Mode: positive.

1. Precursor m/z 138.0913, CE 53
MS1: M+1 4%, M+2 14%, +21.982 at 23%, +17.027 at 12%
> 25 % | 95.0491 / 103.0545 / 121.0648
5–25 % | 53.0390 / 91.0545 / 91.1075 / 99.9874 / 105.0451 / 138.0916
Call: Composition C8H12NO+; not identified further. Likely class: Benzene and substituted derivatives. Eluted at 861 s.
Peak formulas, by exact mass: m/z 53.0390 C4H5+ loss of C4H7NO; m/z 91.0545 C7H7+ loss of CH5NO; m/z 95.0491 C6H7O+ loss of C2H5N; m/z 103.0545 C8H7+ loss of H2O + NH3; m/z 121.0648 C8H9O+ loss of NH3; m/z 138.0916 precursor

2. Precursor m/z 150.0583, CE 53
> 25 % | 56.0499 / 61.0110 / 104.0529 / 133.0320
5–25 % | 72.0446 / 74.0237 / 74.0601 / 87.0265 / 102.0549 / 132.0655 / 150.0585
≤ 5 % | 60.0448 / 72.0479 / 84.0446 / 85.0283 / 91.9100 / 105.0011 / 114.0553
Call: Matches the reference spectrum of Methionine. Formula C5H11NO2S, ion [M+H]+, structure CSCCC(N)C(=O)O. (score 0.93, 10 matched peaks). Eluted at 879 s.
Peak formulas, by exact mass: m/z 56.0499 C3H6N+ loss of C2H6O2S; m/z 61.0110 C2H5S+ loss of C3H7NO2; m/z 74.0237 C2H4NO2+ loss of C3H8S; m/z 74.0601 C3H8NO+ loss of C2H4OS; m/z 84.0446 C4H6NO+ loss of CH6OS; m/z 85.0283 C4H5O2+ loss of CH7NS; m/z 87.0265 C4H7S+ loss of CH5NO2; m/z 102.0549 C4H8NO2+ loss of CH4S; m/z 104.0529 C4H10NS+ loss of CH2O2; m/z 105.0011 C3H5O2S+ loss of C2H7N; m/z 133.0320 C5H9O2S+ loss of NH3; m/z 150.0585 precursor

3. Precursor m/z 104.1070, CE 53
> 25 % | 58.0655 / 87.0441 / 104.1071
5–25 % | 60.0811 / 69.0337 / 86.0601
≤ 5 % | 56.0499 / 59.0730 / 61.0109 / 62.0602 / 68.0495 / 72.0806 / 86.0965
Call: Best structure, with high confidence: Choline, C[N+](C)(C)CCO (C5H14NO, [M]+). Eluted at 845 s.
Peak formulas, by exact mass: m/z 58.0655 C3H8N+ dimethyliminium; m/z 60.0811 C3H10N+ protonated trimethylamine; m/z 104.1071 precursor
Candidates for C5H14NO [M]+, with the chance of each: Choline, C[N+](C)(C)CCO 0.94; other 0.06

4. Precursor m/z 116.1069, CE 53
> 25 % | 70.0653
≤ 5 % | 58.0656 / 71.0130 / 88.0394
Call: Composition C6H14NO+; not identified further. Eluted at 861 s.
Peak formulas, by exact mass: m/z 70.0653 C4H8N+ loss of C2H6O

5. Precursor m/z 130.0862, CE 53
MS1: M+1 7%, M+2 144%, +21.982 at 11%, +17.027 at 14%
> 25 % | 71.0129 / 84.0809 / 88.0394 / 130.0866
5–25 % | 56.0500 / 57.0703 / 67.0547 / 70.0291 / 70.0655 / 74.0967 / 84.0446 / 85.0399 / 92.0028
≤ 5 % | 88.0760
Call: Likely formula C6H11NO2 ([M+H]+, ion C6H12NO2+). Eluted at 871 s.
Peak formulas, by exact mass: m/z 56.0500 C3H6N+ loss of C3H6O2; m/z 57.0703 C4H9+ loss of C2H3NO2; m/z 67.0547 C5H7+ loss of CH5NO2; m/z 70.0291 C3H4NO+ loss of C3H8O; m/z 70.0655 C4H8N+ loss of C2H4O2; m/z 71.0129 C3H3O2+ loss of C3H9N; m/z 74.0967 C4H12N+ loss of C2O2; m/z 84.0446 C4H6NO+ loss of C2H6O; m/z 84.0809 C5H10N+ loss of CH2O2; m/z 88.0394 C3H6NO2+ loss of C3H6; m/z 88.0760 C4H10NO+ loss of C2H2O; m/z 130.0866 precursor
Candidates for C6H11NO2 [M+H]+, with the chance of each: Pipecolic acid, O=C(O)C1CCCCN1 0.33; 2-iminohexanoic acid, CCCCC(=N)C(=O)O 0.04; other 0.63

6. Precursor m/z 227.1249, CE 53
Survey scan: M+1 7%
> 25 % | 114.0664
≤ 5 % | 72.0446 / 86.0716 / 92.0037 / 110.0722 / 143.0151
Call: Composition C8H15N6O2+; not identified further. Eluted at 883 s.
Peak formulas, by exact mass: m/z 114.0664 C4H8N3O+

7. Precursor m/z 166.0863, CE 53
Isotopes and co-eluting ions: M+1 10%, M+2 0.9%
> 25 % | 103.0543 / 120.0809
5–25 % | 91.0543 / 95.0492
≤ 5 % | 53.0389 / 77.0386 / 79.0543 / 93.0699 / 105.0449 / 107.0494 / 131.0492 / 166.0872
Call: Putatively Phenylalanine (C9H11NO2, [M+H]+): NC(Cc1ccccc1)C(=O)O Stereochemistry is not determined. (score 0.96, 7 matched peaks). Eluted at 857 s.
Peak formulas, by exact mass: m/z 53.0389 C4H5+; m/z 79.0543 C6H7+ (*c1ccccc1); m/z 91.0543 C7H7+ benzyl/tropylium; m/z 93.0699 C7H9+ (*Cc1ccccc1); m/z 95.0492 C6H7O+ loss of C3H5NO; m/z 103.0543 C8H7+ loss of CH5NO2; m/z 107.0494 C7H7O+ loss of C2H5NO; m/z 120.0809 C8H10N+ phenylalanine immonium; m/z 166.0872 precursor

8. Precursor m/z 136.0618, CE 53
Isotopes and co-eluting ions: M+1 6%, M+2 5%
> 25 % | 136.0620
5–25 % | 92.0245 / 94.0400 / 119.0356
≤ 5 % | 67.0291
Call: Composition C5H6N5+; not identified further. Eluted at 880 s.
Peak formulas, by exact mass: m/z 67.0291 C3H3N2+ loss of C2H3N3; m/z 92.0245 C4H2N3+ loss of CH4N2; m/z 94.0400 C4H4N3+ loss of CH2N2; m/z 119.0356 C5H3N4+ loss of NH3; m/z 136.0620 precursor

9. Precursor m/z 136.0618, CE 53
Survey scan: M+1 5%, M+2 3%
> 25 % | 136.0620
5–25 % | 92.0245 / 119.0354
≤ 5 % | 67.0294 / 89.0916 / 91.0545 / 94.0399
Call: Composition C5H6N5+; not identified further. Likely class: Imidazopyrimidines. Eluted at 857 s.
Peak formulas, by exact mass: m/z 67.0294 C3H3N2+ loss of C2H3N3; m/z 92.0245 C4H2N3+ loss of CH4N2; m/z 94.0399 C4H4N3+ loss of CH2N2; m/z 119.0354 C5H3N4+ loss of NH3; m/z 136.0620 precursor

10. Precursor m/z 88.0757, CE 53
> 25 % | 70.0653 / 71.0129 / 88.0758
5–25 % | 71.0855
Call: Likely formula C4H9NO ([M+H]+, ion C4H10NO+). Eluted at 848 s.
Peak formulas, by exact mass: m/z 70.0653 C4H8N+ loss of H2O; m/z 88.0758 precursor
Candidates for C4H9NO [M+H]+, with the chance of each: 2-(1-Aziridinyl)ethanol, OCCN1CC1 0.32; pyrrolidin-3-ol, OC1CCNC1 0.06; 3-aminobutan-2-one, CC(=O)C(C)N 0.05; other 0.57

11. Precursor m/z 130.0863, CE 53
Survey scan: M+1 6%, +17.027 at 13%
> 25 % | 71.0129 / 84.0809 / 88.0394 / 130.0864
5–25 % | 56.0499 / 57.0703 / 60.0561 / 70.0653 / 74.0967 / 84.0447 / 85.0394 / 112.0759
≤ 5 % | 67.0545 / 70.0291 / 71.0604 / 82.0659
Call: Likely formula C6H11NO2 ([M+H]+, ion C6H12NO2+). Likely class: Carboxylic acids and derivatives. Eluted at 848 s.
Peak formulas, by exact mass: m/z 56.0499 C3H6N+ loss of C3H6O2; m/z 57.0703 C4H9+ loss of C2H3NO2; m/z 67.0545 C5H7+ loss of CH5NO2; m/z 70.0291 C3H4NO+ loss of C3H8O; m/z 70.0653 C4H8N+ loss of C2H4O2; m/z 71.0129 C3H3O2+ loss of C3H9N; m/z 74.0967 C4H12N+ loss of C2O2; m/z 82.0659 C5H8N+ loss of CH4O2; m/z 84.0447 C4H6NO+ loss of C2H6O; m/z 84.0809 C5H10N+ loss of CH2O2; m/z 88.0394 C3H6NO2+ loss of C3H6; m/z 112.0759 C6H10NO+ loss of H2O; m/z 130.0864 precursor
Candidates for C6H11NO2 [M+H]+, with the chance of each: Pipecolic acid, O=C(O)C1CCCCN1 0.33; 2-iminohexanoic acid, CCCCC(=N)C(=O)O 0.04; other 0.63

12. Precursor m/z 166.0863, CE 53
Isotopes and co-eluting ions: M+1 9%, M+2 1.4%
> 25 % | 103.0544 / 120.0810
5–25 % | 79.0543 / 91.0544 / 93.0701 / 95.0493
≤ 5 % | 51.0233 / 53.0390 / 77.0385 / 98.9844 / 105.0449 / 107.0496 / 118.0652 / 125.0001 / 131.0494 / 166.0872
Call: C9H11NO2, seen as [M+H]+. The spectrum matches Phenylalanine, NC(Cc1ccccc1)C(=O)O (MSI level 2). Stereochemistry is not determined. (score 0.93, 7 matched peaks). Eluted at 879 s.
Peak formulas, by exact mass: m/z 53.0390 C4H5+; m/z 79.0543 C6H7+ (*c1ccccc1); m/z 91.0544 C7H7+ benzyl/tropylium; m/z 93.0701 C7H9+ (*Cc1ccccc1); m/z 95.0493 C6H7O+ loss of C3H5NO; m/z 103.0544 C8H7+ loss of CH5NO2; m/z 107.0496 C7H7O+ loss of C2H5NO; m/z 118.0652 C8H8N+ loss of CH4O2; m/z 120.0810 C8H10N+ phenylalanine immonium; m/z 166.0872 precursor

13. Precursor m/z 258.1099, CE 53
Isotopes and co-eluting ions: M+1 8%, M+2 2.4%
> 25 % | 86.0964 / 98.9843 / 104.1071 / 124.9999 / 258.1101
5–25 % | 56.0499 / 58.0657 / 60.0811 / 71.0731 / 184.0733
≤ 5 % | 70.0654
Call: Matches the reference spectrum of Glycero-3-phosphocholine. Formula C8H21NO6P, ion [M]+, structure C[N+](C)(C)CCOP(=O)(O)OCC(O)CO. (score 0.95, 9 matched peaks). Eluted at 851 s.
Peak formulas, by exact mass: m/z 56.0499 C3H6N+; m/z 58.0657 C3H8N+ dimethyliminium; m/z 60.0811 C3H10N+ protonated trimethylamine; m/z 86.0964 C5H12N+; m/z 98.9843 H4O4P+; m/z 104.1071 C5H14NO+ choline; m/z 124.9999 C2H6O4P+; m/z 184.0733 C5H15NO4P+ phosphocholine head group; m/z 258.1101 precursor

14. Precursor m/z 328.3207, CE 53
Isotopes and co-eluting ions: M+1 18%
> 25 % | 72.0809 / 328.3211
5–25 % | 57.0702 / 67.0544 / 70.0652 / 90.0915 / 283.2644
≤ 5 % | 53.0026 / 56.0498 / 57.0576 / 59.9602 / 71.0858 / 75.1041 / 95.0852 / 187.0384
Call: Likely formula C20H41NO2 ([M+H]+, ion C20H42NO2+). Eluted at 854 s.
Peak formulas, by exact mass: m/z 53.0026 C3HO+; m/z 57.0702 C4H9+; m/z 67.0544 C5H7+; m/z 70.0652 C4H8N+; m/z 71.0858 C5H11+; m/z 72.0809 C4H10N+; m/z 90.0915 C4H12NO+; m/z 95.0852 C7H11+; m/z 283.2644 C18H35O2+ loss of C2H7N; m/z 328.3211 precursor
Candidates for C20H41NO2 [M+H]+, with the chance of each: 2-(dimethylamino)ethyl hexadecanoate, CCCCCCCCCCCCCCCC(=O)OCCN(C)C 0.16; 1-(dimethylamino)ethyl hexadecanoate, CCCCCCCCCCCCCCCC(=O)OC(C)N(C)C 0.09; other 0.75

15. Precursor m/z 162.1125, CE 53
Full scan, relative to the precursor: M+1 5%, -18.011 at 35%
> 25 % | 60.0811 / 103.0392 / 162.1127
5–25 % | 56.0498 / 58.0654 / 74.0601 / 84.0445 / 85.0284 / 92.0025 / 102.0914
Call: Composition C7H16NO3+; not identified further. Eluted at 855 s.
Peak formulas, by exact mass: m/z 56.0498 C3H6N+; m/z 58.0654 C3H8N+; m/z 60.0811 C3H10N+; m/z 74.0601 C3H8NO+ loss of C4H8O2; m/z 84.0445 C4H6NO+ loss of C3H10O2; m/z 85.0284 C4H5O2+ loss of C3H11NO; m/z 102.0914 C5H12NO+ loss of C2H4O2; m/z 103.0392 C4H7O3+ loss of C3H9N; m/z 162.1127 precursor

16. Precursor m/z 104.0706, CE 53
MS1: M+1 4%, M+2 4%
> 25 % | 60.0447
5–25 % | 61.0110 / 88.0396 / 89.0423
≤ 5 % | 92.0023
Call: Composition C4H10NO2+; not identified further. Eluted at 861 s.
Peak formulas, by exact mass: m/z 60.0447 C2H6NO+ loss of C2H4O; m/z 88.0396 C3H6NO2+ loss of CH4

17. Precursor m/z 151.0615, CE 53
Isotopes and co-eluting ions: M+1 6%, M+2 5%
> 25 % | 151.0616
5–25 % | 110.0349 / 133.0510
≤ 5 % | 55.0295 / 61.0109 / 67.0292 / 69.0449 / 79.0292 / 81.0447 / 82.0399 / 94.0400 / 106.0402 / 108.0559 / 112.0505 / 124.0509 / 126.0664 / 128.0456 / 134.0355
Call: Level 3: related to the [M+H]+ ion of Hypoxanthine, O=c1[nH]cnc2[nH]cnc12, with +CH2 (+14.0157 Da). That gives C6H6N4O ([M+H]+). The scaffold is a hypothesis. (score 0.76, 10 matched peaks). Eluted at 860 s.
Peak formulas, by exact mass: m/z 55.0295 C2H3N2+ loss of C4H4N2O; m/z 67.0292 C3H3N2+ loss of C3H4N2O; m/z 69.0449 C3H5N2+ loss of C3H2N2O; m/z 79.0292 C4H3N2+ loss of C2H4N2O; m/z 81.0447 C4H5N2+ loss of C2H2N2O; m/z 82.0399 C3H4N3+ loss of C3H3NO; m/z 94.0400 C4H4N3+ loss of C2H3NO; m/z 106.0402 C5H4N3+ loss of CH3NO; m/z 108.0559 C5H6N3+ loss of HNCO; m/z 110.0349 C4H4N3O+ loss of C2H3N; m/z 124.0509 C5H6N3O+ loss of HCN; m/z 133.0510 C6H5N4+ loss of H2O; m/z 134.0355 C6H4N3O+ loss of NH3; m/z 151.0616 precursor

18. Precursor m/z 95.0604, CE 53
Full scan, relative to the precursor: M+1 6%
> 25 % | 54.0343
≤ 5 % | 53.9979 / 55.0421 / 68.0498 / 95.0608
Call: Composition C5H7N2+; not identified further. Eluted at 867 s.
Peak formulas, by exact mass: m/z 54.0343 C3H4N+ loss of C2H3N; m/z 95.0608 precursor

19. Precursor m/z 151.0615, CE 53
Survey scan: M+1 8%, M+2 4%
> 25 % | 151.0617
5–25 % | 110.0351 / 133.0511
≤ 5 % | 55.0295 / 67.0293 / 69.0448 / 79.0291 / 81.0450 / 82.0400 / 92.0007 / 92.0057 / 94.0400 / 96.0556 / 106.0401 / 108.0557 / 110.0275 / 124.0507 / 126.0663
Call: Composition C6H7N4O+; not identified further. Eluted at 883 s.
Peak formulas, by exact mass: m/z 55.0295 C2H3N2+ loss of C4H4N2O; m/z 67.0293 C3H3N2+ loss of C3H4N2O; m/z 69.0448 C3H5N2+ loss of C3H2N2O; m/z 79.0291 C4H3N2+ loss of C2H4N2O; m/z 81.0450 C4H5N2+ loss of C2H2N2O; m/z 82.0400 C3H4N3+ loss of C3H3NO; m/z 92.0007 C4N2O+•; m/z 94.0400 C4H4N3+ loss of C2H3NO; m/z 96.0556 C4H6N3+ loss of C2HNO; m/z 106.0401 C5H4N3+ loss of CH3NO; m/z 108.0557 C5H6N3+ loss of HNCO; m/z 110.0351 C4H4N3O+ loss of C2H3N; m/z 124.0507 C5H6N3O+ loss of HCN; m/z 133.0511 C6H5N4+ loss of H2O; m/z 151.0617 precursor

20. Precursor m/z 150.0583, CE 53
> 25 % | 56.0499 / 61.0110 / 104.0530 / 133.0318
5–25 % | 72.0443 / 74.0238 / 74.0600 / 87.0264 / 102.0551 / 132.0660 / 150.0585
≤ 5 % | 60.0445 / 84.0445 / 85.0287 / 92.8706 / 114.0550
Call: Neutral formula C5H11NO2S ([M+H]+); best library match Methionine, SMILES NC(CCSC)C(=O)O. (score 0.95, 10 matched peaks). Eluted at 857 s.
Peak formulas, by exact mass: m/z 56.0499 C3H6N+ loss of C2H6O2S; m/z 61.0110 C2H5S+ loss of C3H7NO2; m/z 74.0238 C2H4NO2+ loss of C3H8S; m/z 74.0600 C3H8NO+ loss of C2H4OS; m/z 84.0445 C4H6NO+ loss of CH6OS; m/z 85.0287 C4H5O2+ loss of CH7NS; m/z 87.0264 C4H7S+ loss of CH5NO2; m/z 102.0551 C4H8NO2+ loss of CH4S; m/z 104.0530 C4H10NS+ loss of CH2O2; m/z 133.0318 C5H9O2S+ loss of NH3; m/z 150.0585 precursor

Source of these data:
Species: Mus musculus
MS platform: Thermo Q Exactive Orbitrap
Sample: time: 4 h after injection; material: duodenum intestinal content; treatment: vehicle (saline); treatment group: Vehicle; sample source: Intestinal content; chromatography: HILIC; Merck SeQuant ZIC-HILIC (150 x 2.1 mm, 5 µm)
Study: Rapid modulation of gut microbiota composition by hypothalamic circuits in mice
